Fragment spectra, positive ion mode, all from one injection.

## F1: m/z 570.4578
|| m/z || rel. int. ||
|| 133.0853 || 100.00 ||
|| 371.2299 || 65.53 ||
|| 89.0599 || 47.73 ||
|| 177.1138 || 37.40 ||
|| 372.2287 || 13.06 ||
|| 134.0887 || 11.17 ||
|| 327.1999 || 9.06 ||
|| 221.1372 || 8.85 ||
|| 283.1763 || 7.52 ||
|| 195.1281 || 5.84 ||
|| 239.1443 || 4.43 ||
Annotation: Composition C29H64NO9+; not identified further. Estimated probability 0.97. Elutes at 8.1 min.
Peak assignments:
- 89.0599 C4H9O2+
- 133.0853 C6H13O3+
- 177.1138 C11H15NO+•
- 221.1372 C10H21O5+
- 239.1443 C17H19O+
- 283.1763 C12H27O7+
- 327.1999 C14H31O8+

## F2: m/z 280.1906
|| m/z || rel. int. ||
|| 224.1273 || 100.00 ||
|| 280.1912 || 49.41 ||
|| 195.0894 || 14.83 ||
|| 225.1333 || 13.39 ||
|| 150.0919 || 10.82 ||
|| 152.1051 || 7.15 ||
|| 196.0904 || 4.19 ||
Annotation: Ion C16H26NO3+, likely [M+H]+ of C16H25NO3; structure open. Estimated probability 0.97. Elutes at 7.0 min.
Peak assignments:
- 150.0919 C9H12NO+
- 195.0894 C10H13NO3+•
- 224.1273 C12H18NO3+
- 280.1912 precursor

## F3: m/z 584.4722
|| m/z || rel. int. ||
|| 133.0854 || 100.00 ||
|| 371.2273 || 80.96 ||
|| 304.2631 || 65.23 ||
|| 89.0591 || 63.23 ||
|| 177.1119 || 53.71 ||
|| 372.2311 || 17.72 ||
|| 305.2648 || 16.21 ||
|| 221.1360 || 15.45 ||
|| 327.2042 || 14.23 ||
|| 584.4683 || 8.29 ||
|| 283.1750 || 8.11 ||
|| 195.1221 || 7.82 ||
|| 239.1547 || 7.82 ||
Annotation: Composition C30H66NO9+; not identified further. Estimated probability 0.97. Elutes at 8.5 min.
Peak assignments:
- 89.0591 C4H9O2+
- 133.0854 C6H13O3+
- 177.1119 C8H17O4+
- 195.1221 C8H19O5+
- 283.1750 C12H27O7+
- 304.2631 C20H34NO+
- 371.2273 C16H35O9+
- 584.4683 precursor

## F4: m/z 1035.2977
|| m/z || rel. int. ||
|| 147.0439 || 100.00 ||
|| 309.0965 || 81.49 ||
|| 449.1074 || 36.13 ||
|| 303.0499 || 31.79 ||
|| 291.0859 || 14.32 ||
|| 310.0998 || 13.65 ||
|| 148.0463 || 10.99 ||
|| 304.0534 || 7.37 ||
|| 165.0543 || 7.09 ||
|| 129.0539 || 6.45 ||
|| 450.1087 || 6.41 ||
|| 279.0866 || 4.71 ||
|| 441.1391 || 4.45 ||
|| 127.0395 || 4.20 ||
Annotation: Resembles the [M+H]+ spectrum of camellikaempferoside A (CC1OC(OCC2OC(Oc3c(-c4ccc(O)cc4)oc4cc(O)cc(O)c4c3=O)C(OC(=O)C=Cc3ccc(O)cc3)C(OC3OCC(O)C(O)C3O)C2O)C(O)C(O)C1O, m/z 873.2448); the precursor differs by +C6H10O5. So [M+H]+ of C47H54O26. The scaffold is a hypothesis. Elutes at 4.4 min.
Peak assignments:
- 127.0395 C6H7O3+
- 129.0539 C6H9O3+
- 147.0439 C9H7O2+
- 165.0543 C9H9O3+
- 279.0866 C14H15O6+
- 291.0859 C15H15O6+
- 309.0965 C15H17O7+
- 441.1391 C20H25O11+
- 449.1074 C21H21O11+

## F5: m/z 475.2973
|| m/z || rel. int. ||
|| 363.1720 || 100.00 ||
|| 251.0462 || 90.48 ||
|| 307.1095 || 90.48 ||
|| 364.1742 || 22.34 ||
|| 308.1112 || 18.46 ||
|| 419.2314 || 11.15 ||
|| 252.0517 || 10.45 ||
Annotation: Ion C28H44O4P+, likely [M+H]+ of C28H43O4P; structure open. Estimated probability 0.90. Elutes at 8.3 min.
Peak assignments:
- 251.0462 C12H12O4P+
- 307.1095 C16H20O4P+
- 363.1720 C20H28O4P+
- 419.2314 C24H36O4P+
Candidates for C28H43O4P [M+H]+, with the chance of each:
- bis(2,4-ditert-butylphenyl) hydrogen phosphate, CC(C)(C)c1ccc(OP(=O)(O)Oc2ccc(C(C)(C)C)cc2C(C)(C)C)c(C(C)(C)C)c1: 30%
- bis(2,6-ditert-butylphenyl) hydrogen phosphate, CC(C)(C)c1cccc(C(C)(C)C)c1OP(=O)(O)Oc1c(C(C)(C)C)cccc1C(C)(C)C: 7%
- CC(C)(C)CC(C)(C)c1ccc(OP(=O)(O)Oc2ccc(C(C)(C)CC(C)(C)C)cc2)cc1: 4%
- bis(3,5-ditert-butylphenyl) hydrogen phosphate, CC(C)(C)c1cc(OP(=O)(O)Oc2cc(C(C)(C)C)cc(C(C)(C)C)c2)cc(C(C)(C)C)c1: 3%
- none of these: 56%

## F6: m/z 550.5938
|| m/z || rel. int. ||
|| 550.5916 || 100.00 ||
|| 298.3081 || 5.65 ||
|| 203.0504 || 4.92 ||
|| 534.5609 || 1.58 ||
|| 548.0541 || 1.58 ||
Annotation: Composition C37H76NO+; not identified further. Estimated probability 0.95. Elutes at 10.6 min.
Peak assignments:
- 298.3081 C19H40NO+
- 534.5609 C36H72NO+
- 550.5916 precursor
Candidates, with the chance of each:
- N-octadecylnonadecanamide, CCCCCCCCCCCCCCCCCCNC(=O)CCCCCCCCCCCCCCCCCC as [M+H]+: 12%
- CCCCCCCCCCCCCCCCCC[N+](C)(C)CC(=O)CCCCCCCCCCCCCCC as [M]+ (in silico): 4%
- none of these: 84%

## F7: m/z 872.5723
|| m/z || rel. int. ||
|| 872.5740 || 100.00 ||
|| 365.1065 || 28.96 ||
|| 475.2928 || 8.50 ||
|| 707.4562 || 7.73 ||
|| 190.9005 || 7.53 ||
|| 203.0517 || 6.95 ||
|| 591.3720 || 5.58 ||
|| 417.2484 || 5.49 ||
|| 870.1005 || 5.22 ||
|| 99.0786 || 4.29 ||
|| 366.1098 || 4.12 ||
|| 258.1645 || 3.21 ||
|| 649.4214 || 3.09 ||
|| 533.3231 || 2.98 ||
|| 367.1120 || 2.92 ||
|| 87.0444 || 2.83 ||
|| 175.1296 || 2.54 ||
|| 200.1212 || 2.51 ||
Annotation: No annotation. Elutes at 10.9 min.

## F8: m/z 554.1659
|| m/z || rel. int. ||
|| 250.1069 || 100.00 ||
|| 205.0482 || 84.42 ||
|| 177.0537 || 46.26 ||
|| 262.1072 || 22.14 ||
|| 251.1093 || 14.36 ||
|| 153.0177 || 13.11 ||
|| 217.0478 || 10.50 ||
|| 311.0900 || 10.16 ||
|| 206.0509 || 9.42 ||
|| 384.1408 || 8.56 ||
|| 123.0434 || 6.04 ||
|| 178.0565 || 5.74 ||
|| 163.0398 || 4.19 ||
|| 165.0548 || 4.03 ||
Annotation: Tentative: Purines I-IV gallate (C28H27NO11, [M+H]+), CCN1C(=O)CCC1c1c(O)cc(O)c2c1OC(c1ccc(O)c(O)c1)C(OC(=O)c1cc(O)c(O)c(O)c1)C2, or a close isomer. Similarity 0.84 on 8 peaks. Elutes at 4.0 min.
Peak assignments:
- 123.0434 C7H7O2+
- 153.0177 C7H5O4+
- 177.0537 C10H9O3+
- 205.0482 C11H9O4+
- 250.1069 C13H16NO4+
- 262.1072 C14H16NO4+

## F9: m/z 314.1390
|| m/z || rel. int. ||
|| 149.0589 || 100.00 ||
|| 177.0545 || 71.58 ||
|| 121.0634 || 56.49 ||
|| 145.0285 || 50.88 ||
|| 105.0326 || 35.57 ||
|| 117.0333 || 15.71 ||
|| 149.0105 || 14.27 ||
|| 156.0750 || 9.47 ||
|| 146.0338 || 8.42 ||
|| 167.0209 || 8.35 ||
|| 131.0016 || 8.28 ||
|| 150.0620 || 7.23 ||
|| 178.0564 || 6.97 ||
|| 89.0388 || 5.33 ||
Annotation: Composition C18H20NO4+; not identified further. Estimated probability 1.00. Elutes at 4.4 min.
Peak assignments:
- 89.0388 C7H5+
- 105.0326 C7H5O+
- 117.0333 C8H5O+
- 145.0285 C9H5O2+
- 149.0589 C9H9O2+
- 177.0545 C10H9O3+

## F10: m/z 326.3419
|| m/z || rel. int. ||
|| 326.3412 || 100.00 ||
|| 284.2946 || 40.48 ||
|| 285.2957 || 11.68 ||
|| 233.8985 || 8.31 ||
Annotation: Composition C21H44NO+; not identified further. Estimated probability 0.98. Elutes at 9.7 min.
Peak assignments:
- 284.2946 C18H38NO+
- 326.3412 precursor
Candidates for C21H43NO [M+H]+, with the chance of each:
- N-propan-2-yloctadecanamide, CCCCCCCCCCCCCCCCCC(=O)NC(C)C: 22%
- 16-methyl-N-propan-2-ylheptadecanamide, CC(C)CCCCCCCCCCCCCCC(=O)NC(C)C: 8%
- none of these: 70%

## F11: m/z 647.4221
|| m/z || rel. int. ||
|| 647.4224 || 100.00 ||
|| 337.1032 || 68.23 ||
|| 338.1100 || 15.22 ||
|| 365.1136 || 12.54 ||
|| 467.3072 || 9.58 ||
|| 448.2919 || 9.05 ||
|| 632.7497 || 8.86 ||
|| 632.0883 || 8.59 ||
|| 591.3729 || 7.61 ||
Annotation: Unassigned. Elutes at 11.5 min.

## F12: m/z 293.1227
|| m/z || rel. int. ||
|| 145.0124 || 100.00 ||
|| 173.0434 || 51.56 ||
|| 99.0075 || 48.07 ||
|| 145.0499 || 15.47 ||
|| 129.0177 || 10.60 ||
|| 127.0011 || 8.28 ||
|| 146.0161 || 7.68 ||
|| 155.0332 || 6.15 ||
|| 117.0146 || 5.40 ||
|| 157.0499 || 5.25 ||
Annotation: Ion C12H21O8+, likely [M+H]+ of C12H20O8; structure open. Estimated probability 0.99. Elutes at 4.2 min.
Peak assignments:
- 99.0075 C4H3O3+
- 129.0177 C5H5O4+
- 145.0124 C5H5O5+
- 145.0499 C6H9O4+
- 155.0332 C7H7O4+
- 157.0499 C7H9O4+
- 173.0434 C7H9O5+
Candidates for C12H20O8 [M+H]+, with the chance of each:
- triethyl (1S,2R)-1,2-dihydroxypropane-1,2,3-tricarboxylate, CCOC(=O)CC(O)(C(=O)OCC)C(O)C(=O)OCC (in silico): 4%
- C=C(OOCC)C(O)(C(=O)OCC)C(O)C(=O)OCC: 4%
- triethyl 2-hydroperoxypropane-1,2,3-tricarboxylate, CCOC(=O)CC(CC(=O)OCC)(OO)C(=O)OCC: 3%
- none of these: 89%

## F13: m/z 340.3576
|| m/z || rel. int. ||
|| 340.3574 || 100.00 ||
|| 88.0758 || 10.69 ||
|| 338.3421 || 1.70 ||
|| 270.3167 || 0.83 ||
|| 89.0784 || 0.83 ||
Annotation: Ion C22H46NO+, likely [M+H]+ of C22H45NO; structure open. Estimated probability 0.99. Elutes at 10.0 min.
Peak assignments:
- 88.0758 C4H10NO+
- 270.3167 C18H40N+
- 340.3574 precursor
Candidates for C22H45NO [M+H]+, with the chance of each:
- N-octadecylbutanamide, CCCCCCCCCCCCCCCCCCNC(=O)CCC: 6%
- 2-methyl-N-octadecylpropanamide, CCCCCCCCCCCCCCCCCCNC(=O)C(C)C: 4%
- 4-octadecylmorpholine, CCCCCCCCCCCCCCCCCCN1CCOCC1: 3%
- none of these: 87%

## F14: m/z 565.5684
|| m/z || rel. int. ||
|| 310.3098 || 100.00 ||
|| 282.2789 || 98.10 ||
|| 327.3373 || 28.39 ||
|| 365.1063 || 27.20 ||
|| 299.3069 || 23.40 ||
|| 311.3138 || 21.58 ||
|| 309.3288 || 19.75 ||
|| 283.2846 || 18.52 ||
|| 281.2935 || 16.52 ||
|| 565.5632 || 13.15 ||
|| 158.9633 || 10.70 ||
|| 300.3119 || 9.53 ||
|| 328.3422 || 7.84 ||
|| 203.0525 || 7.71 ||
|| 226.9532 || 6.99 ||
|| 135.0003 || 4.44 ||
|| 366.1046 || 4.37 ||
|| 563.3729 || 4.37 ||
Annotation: Ion C36H73N2O2+, likely [M+H]+ of C36H72N2O2; structure open. Estimated probability 0.97. Elutes at 13.1 min.
Peak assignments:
- 281.2935 C18H37N2+
- 282.2789 C18H36NO+
- 299.3069 C18H39N2O+
- 310.3098 C20H40NO+
- 327.3373 C20H43N2O+
- 565.5632 precursor
Candidates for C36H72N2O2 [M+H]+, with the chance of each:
- N-[2-(hexadecanoylamino)ethyl]octadecanamide, CCCCCCCCCCCCCCCCCC(=O)NCCNC(=O)CCCCCCCCCCCCCCC: 59%
- none of these: 41%

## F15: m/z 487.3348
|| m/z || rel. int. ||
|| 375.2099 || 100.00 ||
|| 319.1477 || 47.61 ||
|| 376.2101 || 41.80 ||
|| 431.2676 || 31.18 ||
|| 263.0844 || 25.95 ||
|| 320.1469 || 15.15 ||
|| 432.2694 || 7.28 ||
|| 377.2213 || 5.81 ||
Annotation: Ion C30H48O3P+, likely [M+H]+ of C30H47O3P; structure open. Estimated probability 0.96. Elutes at 10.0 min.
Peak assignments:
- 375.2099 C22H32O3P+
- 377.2213 C22H34O3P+
- 431.2676 C26H40O3P+
Candidates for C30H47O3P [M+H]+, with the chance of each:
- CCP(=O)(Oc1ccc(C(C)(C)C)cc1C(C)(C)C)Oc1ccc(C(C)(C)C)cc1C(C)(C)C (in silico): 8%
- bis(2,4-ditert-butyl-6-methylphenyl) hydrogen phosphite, Cc1cc(C(C)(C)C)cc(C(C)(C)C)c1OP(O)Oc1c(C)cc(C(C)(C)C)cc1C(C)(C)C: 6%
- bis(2,4-ditert-butylphenyl) ethyl phosphite, CCOP(Oc1ccc(C(C)(C)C)cc1C(C)(C)C)Oc1ccc(C(C)(C)C)cc1C(C)(C)C: 4%
- bis(2,6-ditert-butyl-4-methylphenyl) hydrogen phosphite, Cc1cc(C(C)(C)C)c(OP(O)Oc2c(C(C)(C)C)cc(C)cc2C(C)(C)C)c(C(C)(C)C)c1: 4%
- none of these: 78%

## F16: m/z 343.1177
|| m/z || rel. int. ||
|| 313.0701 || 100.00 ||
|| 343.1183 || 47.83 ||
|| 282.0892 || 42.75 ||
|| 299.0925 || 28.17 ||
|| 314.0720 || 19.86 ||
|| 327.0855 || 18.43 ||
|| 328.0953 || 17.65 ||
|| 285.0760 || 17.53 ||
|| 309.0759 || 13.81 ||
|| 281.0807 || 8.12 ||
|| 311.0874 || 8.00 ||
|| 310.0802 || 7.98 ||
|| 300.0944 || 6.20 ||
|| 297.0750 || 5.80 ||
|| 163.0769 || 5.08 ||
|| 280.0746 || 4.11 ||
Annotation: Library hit: Scutellarein tetramethyl ether; C19H18O6; [M+H]+; COc1ccc(-c2cc(=O)c3c(OC)c(OC)c(OC)cc3o2)cc1. Regioisomers cannot be ruled out by MS2. Elutes at 5.8 min.
Peak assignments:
- 281.0807 C17H13O4+
- 282.0892 C17H14O4+•
- 285.0760 C16H13O5+
- 297.0750 C17H13O5+
- 299.0925 C17H15O5+
- 309.0759 C18H13O5+
- 313.0701 C17H13O6+
- 327.0855 C18H15O6+
- 328.0953 C18H16O6+•
- 343.1183 precursor

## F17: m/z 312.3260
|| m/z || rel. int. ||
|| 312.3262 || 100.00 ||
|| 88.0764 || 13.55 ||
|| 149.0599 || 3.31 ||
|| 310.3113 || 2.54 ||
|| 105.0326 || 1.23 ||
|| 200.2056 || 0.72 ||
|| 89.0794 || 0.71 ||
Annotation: Ion C20H42NO+, likely [M+H]+ of C20H41NO; structure open. Estimated probability 0.92. Elutes at 9.4 min.
Peak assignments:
- 88.0764 C4H10NO+
- 312.3262 precursor
Candidates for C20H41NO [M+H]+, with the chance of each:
- N-hexadecylbutanamide, CCCCCCCCCCCCCCCCNC(=O)CCC: 6%
- 4-hexadecylmorpholine, CCCCCCCCCCCCCCCCN1CCOCC1: 4%
- N-hexadecyl-2-methylpropanamide, CCCCCCCCCCCCCCCCNC(=O)C(C)C: 4%
- none of these: 86%

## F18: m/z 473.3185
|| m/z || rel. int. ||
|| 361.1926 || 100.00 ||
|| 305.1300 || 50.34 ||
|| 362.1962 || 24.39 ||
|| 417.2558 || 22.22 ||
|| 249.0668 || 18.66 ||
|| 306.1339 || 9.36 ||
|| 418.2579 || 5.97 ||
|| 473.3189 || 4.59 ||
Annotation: Ion C29H46O3P+, likely [M+H]+ of C29H45O3P; structure open. Estimated probability 0.94. Elutes at 9.8 min.
Peak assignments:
- 249.0668 C13H14O3P+
- 305.1300 C17H22O3P+
- 361.1926 C21H30O3P+
- 417.2558 C25H38O3P+
- 473.3189 precursor
Candidates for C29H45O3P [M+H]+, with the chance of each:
- CC(C)(C)c1ccc(OP(C)(=O)Oc2ccc(C(C)(C)C)cc2C(C)(C)C)c(C(C)(C)C)c1: 25%
- bis(2,4-ditert-butylphenyl) methyl phosphite, COP(Oc1ccc(C(C)(C)C)cc1C(C)(C)C)Oc1ccc(C(C)(C)C)cc1C(C)(C)C: 14%
- Cc1cc(C(C)(C)C)c(OP(O)Oc2ccc(C(C)(C)C)cc2C(C)(C)C)c(C(C)(C)C)c1: 11%
- none of these: 50%

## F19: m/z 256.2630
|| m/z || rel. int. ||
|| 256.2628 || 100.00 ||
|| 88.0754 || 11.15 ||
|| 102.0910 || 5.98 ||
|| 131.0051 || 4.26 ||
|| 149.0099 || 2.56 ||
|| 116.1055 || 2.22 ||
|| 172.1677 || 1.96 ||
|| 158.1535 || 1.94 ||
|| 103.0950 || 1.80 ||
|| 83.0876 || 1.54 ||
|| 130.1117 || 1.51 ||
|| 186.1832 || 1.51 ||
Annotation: Ion C16H34NO+, likely [M+H]+ of C16H33NO; structure open. Estimated probability 0.95. Elutes at 8.3 min.
Peak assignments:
- 88.0754 C4H10NO+
- 102.0910 C5H12NO+
- 158.1535 C9H20NO+
- 256.2628 precursor
Candidates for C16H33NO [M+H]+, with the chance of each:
- Palmitamide, CCCCCCCCCCCCCCCC(N)=O: 30%
- N-methylpentadecanamide, CCCCCCCCCCCCCCC(=O)NC: 3%
- none of these: 67%

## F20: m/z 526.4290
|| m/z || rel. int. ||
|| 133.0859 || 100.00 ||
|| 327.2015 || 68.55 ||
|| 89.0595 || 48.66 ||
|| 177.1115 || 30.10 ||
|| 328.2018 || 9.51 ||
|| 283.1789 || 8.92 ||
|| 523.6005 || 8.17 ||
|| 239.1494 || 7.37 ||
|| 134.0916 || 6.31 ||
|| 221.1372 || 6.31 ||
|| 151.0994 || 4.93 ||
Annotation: Ion C27H60NO8+, likely [M+NH4]+ of C27H56O8; structure open. Estimated probability 0.97. Elutes at 8.1 min.
Peak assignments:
- 239.1494 C10H23O6+
- 327.2015 C14H31O8+
Candidates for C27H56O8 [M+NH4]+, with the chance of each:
- CCCCCCCCCCCCCOCCOCCOCCOCCOCCOCCOCCO: 19%
- CCCCCCCCCCCC(C)OCCOCCOCCOCCOCCOCCOCCO (in silico): 10%
- none of these: 71%

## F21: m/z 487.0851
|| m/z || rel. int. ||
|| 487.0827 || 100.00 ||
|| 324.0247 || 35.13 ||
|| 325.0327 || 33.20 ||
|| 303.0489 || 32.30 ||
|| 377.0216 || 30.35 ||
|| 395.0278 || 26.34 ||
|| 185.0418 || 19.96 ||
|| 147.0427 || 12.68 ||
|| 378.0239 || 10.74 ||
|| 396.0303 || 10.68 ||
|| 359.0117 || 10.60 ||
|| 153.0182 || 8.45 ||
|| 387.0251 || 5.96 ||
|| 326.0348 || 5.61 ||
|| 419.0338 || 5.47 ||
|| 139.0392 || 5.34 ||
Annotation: Hyperoside, O=c1c(OC2OC(CO)C(O)C(O)C2O)c(-c2ccc(O)c(O)c2)oc2cc(O)cc(O)c12 or a close isomer (C21H20O12, [M+Na]+). Class: Flavonoids. Estimated probability 0.93. Elutes at 3.8 min.
Peak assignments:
- 139.0392 C7H7O3+
- 147.0427 C9H7O2+
- 153.0182 C7H5O4+
- 185.0418 C6H10NaO5+
- 324.0247 C15H9NaO7+•
- 487.0827 precursor
Candidates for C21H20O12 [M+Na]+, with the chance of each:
- Hyperoside, O=c1c(OC2OC(CO)C(O)C(O)C2O)c(-c2ccc(O)c(O)c2)oc2cc(O)cc(O)c12: 40%
- Spiraeoside, O=c1c(O)c(-c2ccc(OC3OC(CO)C(O)C(O)C3O)c(O)c2)oc2cc(O)cc(O)c12: 4%
- none of these: 56%

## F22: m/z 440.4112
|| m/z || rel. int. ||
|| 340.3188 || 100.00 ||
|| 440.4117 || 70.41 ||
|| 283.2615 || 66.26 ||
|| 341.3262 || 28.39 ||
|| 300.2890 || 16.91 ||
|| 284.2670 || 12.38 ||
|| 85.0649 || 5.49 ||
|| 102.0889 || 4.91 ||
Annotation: Ion C27H54NO3+, likely [M+H]+ of C27H53NO3; structure open. Estimated probability 0.94. Elutes at 7.8 min.
Peak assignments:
- 85.0649 C5H9O+
- 283.2615 C18H35O2+
- 300.2890 C18H38NO2+
- 340.3188 C21H42NO2+
- 440.4117 precursor
Candidates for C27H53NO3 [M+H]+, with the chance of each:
- CCCCCCCCCCCCCCCC(=O)OCCN1C(C)(C)CC(O)CC1(C)C (in silico): 20%
- none of these: 80%

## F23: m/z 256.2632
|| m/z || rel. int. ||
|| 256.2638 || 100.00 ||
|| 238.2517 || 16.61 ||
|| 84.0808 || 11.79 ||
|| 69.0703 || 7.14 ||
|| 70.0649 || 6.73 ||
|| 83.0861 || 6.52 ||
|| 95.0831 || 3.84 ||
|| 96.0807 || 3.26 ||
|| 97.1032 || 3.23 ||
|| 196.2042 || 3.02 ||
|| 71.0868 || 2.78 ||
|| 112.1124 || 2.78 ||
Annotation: Composition C16H34NO+; not identified further. Estimated probability 1.00. Elutes at 9.3 min.
Peak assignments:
- 69.0703 C5H9+
- 70.0649 C4H8N+
- 83.0861 C6H11+
- 84.0808 C5H10N+
- 96.0807 C6H10N+
- 112.1124 C7H14N+
- 238.2517 C16H32N+
- 256.2638 precursor

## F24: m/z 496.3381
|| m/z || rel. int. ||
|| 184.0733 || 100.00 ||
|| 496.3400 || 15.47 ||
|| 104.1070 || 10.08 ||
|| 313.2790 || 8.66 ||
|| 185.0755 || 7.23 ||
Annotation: Composition C24H51NO7P+; not identified further. Estimated probability 0.99. Elutes at 7.0 min.
Peak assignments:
- 104.1070 C5H14NO+
- 184.0733 C5H15NO4P+
- 496.3400 precursor

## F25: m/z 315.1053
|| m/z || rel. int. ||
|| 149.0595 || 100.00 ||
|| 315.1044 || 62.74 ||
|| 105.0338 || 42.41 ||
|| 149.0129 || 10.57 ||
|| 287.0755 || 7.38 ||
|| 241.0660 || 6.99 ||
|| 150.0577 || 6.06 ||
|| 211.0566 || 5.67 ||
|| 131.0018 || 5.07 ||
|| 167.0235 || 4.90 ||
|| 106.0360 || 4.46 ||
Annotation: Ion C12H20NaO8+, likely [M+Na]+ of C12H20O8; structure open. This ion alone may not settle the call. Estimated probability 0.92. Elutes at 4.2 min.
Peak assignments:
- 105.0338 C7H5O+
- 149.0595 C9H9O2+
- 211.0566 C8H12NaO5+
- 315.1044 precursor

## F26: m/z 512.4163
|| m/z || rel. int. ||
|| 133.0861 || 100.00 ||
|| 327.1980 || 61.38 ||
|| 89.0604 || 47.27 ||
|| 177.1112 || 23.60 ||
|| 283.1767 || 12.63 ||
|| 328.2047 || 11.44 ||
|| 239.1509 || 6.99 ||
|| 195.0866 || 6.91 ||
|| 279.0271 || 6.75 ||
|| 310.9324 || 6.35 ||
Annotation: Ion C26H58NO8+, likely [M+NH4]+ of C26H54O8; structure open. Class: Organooxygen compounds. Estimated probability 0.92. Elutes at 7.8 min.
Peak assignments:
- 89.0604 C4H9O2+
- 133.0861 C6H13O3+
- 177.1112 C8H17O4+
- 195.0866 C7H15O6+
Candidates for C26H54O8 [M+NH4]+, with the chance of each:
- Dodecylheptaglycol, CCCCCCCCCCCCOCCOCCOCCOCCOCCOCCOCCO: 38%
- CCCCCCCCCCC(C)OCCOCCOCCOCCOCCOCCOCCO (in silico): 4%
- CCCCCCCC(CCCC)OCCOCCOCCOCCOCCOCCOCCO: 4%
- none of these: 54%

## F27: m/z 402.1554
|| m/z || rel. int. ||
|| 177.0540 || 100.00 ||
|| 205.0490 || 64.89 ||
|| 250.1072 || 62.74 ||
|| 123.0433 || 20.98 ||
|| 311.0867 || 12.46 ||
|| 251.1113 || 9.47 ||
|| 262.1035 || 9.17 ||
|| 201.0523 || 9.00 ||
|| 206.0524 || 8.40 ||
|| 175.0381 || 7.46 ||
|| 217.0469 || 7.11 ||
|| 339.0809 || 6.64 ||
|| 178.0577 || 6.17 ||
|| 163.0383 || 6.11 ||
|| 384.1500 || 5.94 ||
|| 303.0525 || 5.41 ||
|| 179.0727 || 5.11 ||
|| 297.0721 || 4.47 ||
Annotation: [M+H]+ of Puerins I-IV (C21H23NO7); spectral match. CCN1C(=O)CCC1c1c(O)cc(O)c2c1OC(c1ccc(O)c(O)c1)C(O)C2 Regioisomers cannot be ruled out by MS2. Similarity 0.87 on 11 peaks. Elutes at 3.6 min.
Peak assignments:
- 123.0433 C7H7O2+
- 163.0383 C9H7O3+
- 175.0381 C10H7O3+
- 177.0540 C10H9O3+
- 205.0490 C11H9O4+
- 250.1072 C13H16NO4+

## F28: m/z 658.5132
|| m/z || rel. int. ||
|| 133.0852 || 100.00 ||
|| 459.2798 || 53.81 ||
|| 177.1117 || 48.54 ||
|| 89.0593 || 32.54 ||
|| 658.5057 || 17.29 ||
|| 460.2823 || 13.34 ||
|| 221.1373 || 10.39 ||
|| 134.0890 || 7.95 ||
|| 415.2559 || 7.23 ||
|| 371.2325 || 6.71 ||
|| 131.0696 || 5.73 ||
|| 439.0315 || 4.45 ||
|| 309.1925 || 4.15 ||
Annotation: Ion C33H72NO11+, likely [M+NH4]+ of C33H68O11; structure open. Estimated probability 0.92. Elutes at 8.1 min.
Peak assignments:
- 89.0593 C4H9O2+
- 131.0696 C6H11O3+
- 133.0852 C6H13O3+
- 177.1117 C8H17O4+
- 221.1373 C10H21O5+
- 415.2559 C18H39O10+
- 459.2798 C20H43O11+
- 658.5057 precursor
Candidates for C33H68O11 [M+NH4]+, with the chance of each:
- CCCCCCCCCCCC(C)OCCOCCOCCOCCOCCOCCOCCOCCOCCOCCO: 13%
- C13-Alcohol-10-ethoxylate, CCCCCCCCCCCCCOCCOCCOCCOCCOCCOCCOCCOCCOCCOCCO: 11%
- none of these: 76%

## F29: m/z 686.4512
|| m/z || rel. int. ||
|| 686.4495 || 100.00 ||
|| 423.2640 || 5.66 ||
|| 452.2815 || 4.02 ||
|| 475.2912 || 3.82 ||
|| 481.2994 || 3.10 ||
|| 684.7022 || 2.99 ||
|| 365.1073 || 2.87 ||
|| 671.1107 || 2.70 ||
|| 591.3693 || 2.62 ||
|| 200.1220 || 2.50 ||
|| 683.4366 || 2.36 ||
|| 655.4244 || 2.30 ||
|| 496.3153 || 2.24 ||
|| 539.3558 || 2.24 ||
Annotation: Not annotated. Elutes at 11.9 min.

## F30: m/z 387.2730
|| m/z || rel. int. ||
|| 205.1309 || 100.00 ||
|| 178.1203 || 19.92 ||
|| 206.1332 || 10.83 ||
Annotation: Composition C20H36N4NaO2+; not identified further. Estimated probability 0.98. Elutes at 4.1 min.
Peak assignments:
- 178.1203 C9H17NNaO+
- 205.1309 C10H18N2NaO+

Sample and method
Source given for the study: food metagenome
Instrument: maXis
Run details: material: hibiscus blood orange kombucha - origonic tonic; beverage category: kombucha; extract: ethanol extraction; method: C18 RP-UHPLC, positive mode, Bruker maXis Impact
Study: GFOP beverage
